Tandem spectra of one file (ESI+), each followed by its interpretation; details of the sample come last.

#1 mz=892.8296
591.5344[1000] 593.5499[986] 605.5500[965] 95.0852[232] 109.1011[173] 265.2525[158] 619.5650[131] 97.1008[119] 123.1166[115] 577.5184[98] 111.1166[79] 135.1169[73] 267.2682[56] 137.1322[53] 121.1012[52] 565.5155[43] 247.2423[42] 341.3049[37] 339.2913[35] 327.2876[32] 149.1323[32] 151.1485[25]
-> Lipid: TG 53:1 (C56H106O6, [M+NH4]+). Sum composition; the individual chains are not resolved. tR 28.7 min.
Assigned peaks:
  95.0852 C7H11+
  97.1008 C7H13+
  109.1011 C8H13+
  111.1166 C8H15+
  121.1012 C9H13+
  123.1166 C9H15+
  135.1169 C10H15+
  137.1322 C10H17+
  247.2423 C18H31+
  265.2525 C18H33O+
  267.2682 C18H35O+
  577.5184 C37H69O4+
  591.5344 C38H71O4+
  593.5499 C38H73O4+
  605.5500 C39H73O4+
  619.5650 C40H75O4+

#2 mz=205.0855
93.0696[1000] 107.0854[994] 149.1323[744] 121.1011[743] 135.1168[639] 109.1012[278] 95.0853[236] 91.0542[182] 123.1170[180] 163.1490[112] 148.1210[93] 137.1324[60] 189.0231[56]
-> Ion formula C12H13O3+; adduct and structure open. tR 29.1 min.
Assigned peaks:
  91.0542 C7H7+ (C5H6O3 lost)
  93.0696 C7H9+ (C5H4O3 lost)
  107.0854 C8H11+ (C4H2O3 lost)
  121.1011 C9H13+ (C3O3 lost)

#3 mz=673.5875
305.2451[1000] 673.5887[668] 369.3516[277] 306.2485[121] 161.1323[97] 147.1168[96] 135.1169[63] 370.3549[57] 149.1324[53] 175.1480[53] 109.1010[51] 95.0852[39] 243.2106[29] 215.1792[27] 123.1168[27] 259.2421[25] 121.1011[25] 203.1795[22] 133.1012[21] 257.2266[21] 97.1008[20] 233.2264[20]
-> C45H78NaO2+; most likely C45H78O2 as [M+Na]+. No structure assigned. tR 29.1 min.
Assigned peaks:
  109.1010 C8H13+
  135.1169 C10H15+
  147.1168 C11H15+
  149.1324 C11H17+
  161.1323 C12H17+
  175.1480 C13H19+
  305.2451 C18H34NaO2+
  369.3516 C27H45+
  673.5887 C45H78NaO2+ (precursor)

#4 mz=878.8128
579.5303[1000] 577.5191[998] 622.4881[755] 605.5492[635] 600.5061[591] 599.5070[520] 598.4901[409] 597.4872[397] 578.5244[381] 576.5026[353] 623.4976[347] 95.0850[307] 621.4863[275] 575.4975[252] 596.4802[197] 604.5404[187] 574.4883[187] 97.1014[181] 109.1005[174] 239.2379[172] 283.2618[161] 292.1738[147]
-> Level 3: TG 52:1 | C55H104O6 | [M+NH4]+. tR 29.0 min.
Assigned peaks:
  95.0850 C7H11+
  97.1014 C7H13+
  109.1005 C8H13+
  577.5191 C37H69O4+
  604.5404 C39H72O4+•
  605.5492 C39H73O4+

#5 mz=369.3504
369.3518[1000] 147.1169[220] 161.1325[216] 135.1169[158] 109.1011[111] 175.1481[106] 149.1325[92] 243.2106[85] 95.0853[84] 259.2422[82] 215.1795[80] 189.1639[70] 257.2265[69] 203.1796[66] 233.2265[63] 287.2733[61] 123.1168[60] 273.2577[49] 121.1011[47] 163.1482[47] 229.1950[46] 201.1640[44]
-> Ion formula C27H45+; adduct and structure open. tR 28.8 min.
Assigned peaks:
  95.0853 C7H11+
  109.1011 C8H13+
  121.1011 C9H13+
  123.1168 C9H15+
  135.1169 C10H15+
  147.1169 C11H15+
  149.1325 C11H17+
  161.1325 C12H17+
  163.1482 C12H19+
  175.1481 C13H19+ (C14H26 lost)
  189.1639 C14H21+ (C13H24 lost)
  201.1640 C15H21+ (C12H24 lost)
  203.1796 C15H23+ (C12H22 lost)
  215.1795 C16H23+ (C11H22 lost)
  229.1950 C17H25+ (C10H20 lost)
  233.2265 C17H29+ (C10H16 lost)
  243.2106 C18H27+ (C9H18 lost)
  257.2265 C19H29+ (C8H16 lost)
  259.2422 C19H31+ (C8H14 lost)
  273.2577 C20H33+ (C7H12 lost)
  287.2733 C21H35+ (C6H10 lost)
  369.3518 C27H45+ (precursor)

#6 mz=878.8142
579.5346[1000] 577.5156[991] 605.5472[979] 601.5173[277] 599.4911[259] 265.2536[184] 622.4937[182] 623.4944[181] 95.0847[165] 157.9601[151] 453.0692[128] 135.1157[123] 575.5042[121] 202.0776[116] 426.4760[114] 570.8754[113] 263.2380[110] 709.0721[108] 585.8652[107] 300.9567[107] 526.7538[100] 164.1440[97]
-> Level 3: TG 52:1 | C55H104O6 | [M+NH4]+. Sum composition; the individual chains are not resolved. tR 28.8 min.
Assigned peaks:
  95.0847 C7H11+
  164.1440 C11H18N+
  579.5346 C37H71O4+

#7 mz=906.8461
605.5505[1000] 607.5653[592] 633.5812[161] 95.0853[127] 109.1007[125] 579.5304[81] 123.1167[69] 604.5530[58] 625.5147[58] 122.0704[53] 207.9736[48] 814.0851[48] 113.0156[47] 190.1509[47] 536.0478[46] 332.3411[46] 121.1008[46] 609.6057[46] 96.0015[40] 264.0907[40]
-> triacylglycerol; TG 54:1; C57H108O6; [M+NH4]+. tR 29.2 min.
Assigned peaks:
  95.0853 C7H11+
  109.1007 C8H13+
  121.1008 C9H13+
  123.1167 C9H15+
  604.5530 C35H74NO6+
  605.5505 C39H73O4+
  607.5653 C39H75O4+
  633.5812 C41H77O4+

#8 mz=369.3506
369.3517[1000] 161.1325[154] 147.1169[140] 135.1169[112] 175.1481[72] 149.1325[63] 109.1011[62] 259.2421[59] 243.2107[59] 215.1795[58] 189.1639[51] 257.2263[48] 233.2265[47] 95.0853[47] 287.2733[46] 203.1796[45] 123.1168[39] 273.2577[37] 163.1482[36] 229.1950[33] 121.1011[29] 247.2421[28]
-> Ion formula C27H45+; adduct and structure open. tR 29.1 min.
Assigned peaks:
  95.0853 C7H11+
  109.1011 C8H13+
  121.1011 C9H13+
  123.1168 C9H15+
  135.1169 C10H15+
  147.1169 C11H15+
  149.1325 C11H17+
  161.1325 C12H17+
  163.1482 C12H19+
  175.1481 C13H19+ (C14H26 lost)
  189.1639 C14H21+ (C13H24 lost)
  203.1796 C15H23+ (C12H22 lost)
  215.1795 C16H23+ (C11H22 lost)
  229.1950 C17H25+ (C10H20 lost)
  233.2265 C17H29+ (C10H16 lost)
  243.2107 C18H27+ (C9H18 lost)
  247.2421 C18H31+ (C9H14 lost)
  257.2263 C19H29+ (C8H16 lost)
  259.2421 C19H31+ (C8H14 lost)
  273.2577 C20H33+ (C7H12 lost)
  287.2733 C21H35+ (C6H10 lost)
  369.3517 C27H45+ (precursor)

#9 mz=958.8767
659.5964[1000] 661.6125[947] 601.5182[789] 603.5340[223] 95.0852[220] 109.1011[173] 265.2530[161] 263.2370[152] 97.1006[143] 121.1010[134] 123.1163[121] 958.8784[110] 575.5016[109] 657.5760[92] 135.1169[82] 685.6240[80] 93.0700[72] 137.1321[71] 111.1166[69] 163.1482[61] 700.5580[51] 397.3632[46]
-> Level 3: TG 58:3 | C61H112O6 | [M+NH4]+. tR 29.3 min.
Assigned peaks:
  93.0700 C7H9+
  95.0852 C7H11+
  97.1006 C7H13+
  109.1011 C8H13+
  111.1166 C8H15+
  121.1010 C9H13+
  123.1163 C9H15+
  135.1169 C10H15+
  137.1321 C10H17+
  163.1482 C12H19+
  263.2370 C18H31O+
  265.2530 C18H33O+
  575.5016 C37H67O4+
  601.5182 C39H69O4+
  603.5340 C39H71O4+
  659.5964 C43H79O4+
  661.6125 C43H81O4+
  958.8784 C61H116NO6+ (precursor)

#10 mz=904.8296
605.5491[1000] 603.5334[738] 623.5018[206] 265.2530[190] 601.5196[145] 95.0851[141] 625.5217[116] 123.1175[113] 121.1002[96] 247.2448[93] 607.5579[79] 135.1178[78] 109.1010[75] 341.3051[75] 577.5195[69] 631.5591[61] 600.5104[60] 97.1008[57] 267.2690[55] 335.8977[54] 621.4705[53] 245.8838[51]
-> triacylglycerol; TG 54:2; C57H106O6; [M+NH4]+. Only the total of carbons and double bonds is known. tR 28.8 min.
Assigned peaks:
  95.0851 C7H11+
  97.1008 C7H13+
  109.1010 C8H13+
  121.1002 C9H13+
  123.1175 C9H15+
  265.2530 C18H33O+
  267.2690 C18H35O+
  341.3051 C21H41O3+
  577.5195 C37H69O4+
  603.5334 C39H71O4+
  605.5491 C39H73O4+

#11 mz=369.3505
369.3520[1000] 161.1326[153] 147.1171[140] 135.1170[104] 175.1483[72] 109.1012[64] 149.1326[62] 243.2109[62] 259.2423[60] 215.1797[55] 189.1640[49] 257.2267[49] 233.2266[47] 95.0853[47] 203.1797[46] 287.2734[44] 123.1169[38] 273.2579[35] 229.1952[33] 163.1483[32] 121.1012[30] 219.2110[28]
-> Ion formula C27H45+; adduct and structure open. Class: Steroids and steroid derivatives. tR 29.0 min.
Assigned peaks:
  95.0853 C7H11+
  109.1012 C8H13+
  121.1012 C9H13+
  123.1169 C9H15+
  135.1170 C10H15+
  147.1171 C11H15+
  149.1326 C11H17+
  161.1326 C12H17+
  163.1483 C12H19+
  175.1483 C13H19+ (C14H26 lost)
  189.1640 C14H21+ (C13H24 lost)
  203.1797 C15H23+ (C12H22 lost)
  215.1797 C16H23+ (C11H22 lost)
  219.2110 C16H27+ (C11H18 lost)
  229.1952 C17H25+ (C10H20 lost)
  233.2266 C17H29+ (C10H16 lost)
  243.2109 C18H27+ (C9H18 lost)
  257.2267 C19H29+ (C8H16 lost)
  259.2423 C19H31+ (C8H14 lost)
  273.2579 C20H33+ (C7H12 lost)
  287.2734 C21H35+ (C6H10 lost)
  369.3520 C27H45+ (precursor)

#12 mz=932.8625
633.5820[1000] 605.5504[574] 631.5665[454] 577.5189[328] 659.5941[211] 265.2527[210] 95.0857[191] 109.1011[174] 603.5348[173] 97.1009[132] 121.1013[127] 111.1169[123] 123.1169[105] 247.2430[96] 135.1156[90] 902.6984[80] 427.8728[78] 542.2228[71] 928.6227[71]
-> triacylglycerol; TG 56:2; C59H110O6; [M+NH4]+. tR 29.2 min.
Assigned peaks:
  95.0857 C7H11+
  97.1009 C7H13+
  109.1011 C8H13+
  111.1169 C8H15+
  121.1013 C9H13+
  123.1169 C9H15+
  265.2527 C18H33O+
  577.5189 C37H69O4+
  603.5348 C39H71O4+
  605.5504 C39H73O4+
  631.5665 C41H75O4+
  633.5820 C41H77O4+

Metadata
Sample origin: Homo sapiens
Study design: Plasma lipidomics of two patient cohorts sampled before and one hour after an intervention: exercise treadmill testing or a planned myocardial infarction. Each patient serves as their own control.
Extract: modified Folch chloroform/methanol
Material: plasma
Method: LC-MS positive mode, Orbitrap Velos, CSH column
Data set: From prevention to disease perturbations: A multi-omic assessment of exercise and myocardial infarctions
